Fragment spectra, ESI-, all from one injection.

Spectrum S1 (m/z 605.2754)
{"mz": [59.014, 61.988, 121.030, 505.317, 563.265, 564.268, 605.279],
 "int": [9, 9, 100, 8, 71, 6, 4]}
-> Ion C35H41O9-, likely [M-H]- of C35H42O9; structure open. Likely class: Prenol lipids. Estimated probability 0.94. CE 27.5.
Assigned peaks: 605.279 C35H41O9- precursor; 121.030 C7H5O2-; 59.014 C2H3O2-

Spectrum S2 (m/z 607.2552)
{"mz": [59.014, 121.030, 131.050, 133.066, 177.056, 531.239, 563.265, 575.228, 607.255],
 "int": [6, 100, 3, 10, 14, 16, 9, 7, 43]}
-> Ion C34H39O10-, likely [M-H]- of C34H40O10; structure open. Estimated probability 0.96. CE 27.5.
Chance of each structure for C34H40O10 [M-H]-: COC(=O)CC1C2(C)C3=C(C)C(C4=CC(=O)OC4O)CC3OC2C2OCC3(C)C(O)CC(OC(=O)c4ccccc4)C1(C)C23 (in silico) 10%; other 90%
Assigned peaks: 607.255 C34H39O10- precursor; 563.265 C33H39O8-; 531.239 C32H35O7-; 177.056 C10H9O3-; 133.066 C9H9O-; 121.030 C7H5O2-; 59.014 C2H3O2-

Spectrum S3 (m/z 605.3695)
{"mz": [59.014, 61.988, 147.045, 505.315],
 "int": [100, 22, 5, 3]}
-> Unknown. CE 27.5.

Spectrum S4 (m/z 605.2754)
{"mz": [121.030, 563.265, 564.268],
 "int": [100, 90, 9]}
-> Ion C35H41O9-, likely [M-H]- of C35H42O9; structure open. Estimated probability 0.94. CE 27.5.
Assigned peaks: 121.030 C7H5O2-

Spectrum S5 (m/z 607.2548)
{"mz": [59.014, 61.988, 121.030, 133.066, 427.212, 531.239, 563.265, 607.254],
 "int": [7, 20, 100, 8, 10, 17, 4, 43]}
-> Composition C34H39O10-; not identified further. Likely class: Prenol lipids. Estimated probability 0.99. CE 27.5.
Assigned peaks: 607.254 C34H39O10- precursor; 563.265 C33H39O8-; 531.239 C32H35O7-; 133.066 C9H9O-; 121.030 C7H5O2-; 59.014 C2H3O2-

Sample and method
Study organism: Melia azedarach
Acquired on: Q Exactive
Project: Reference metabolome of Melia azedarach, several tissues, redundant spectra removed
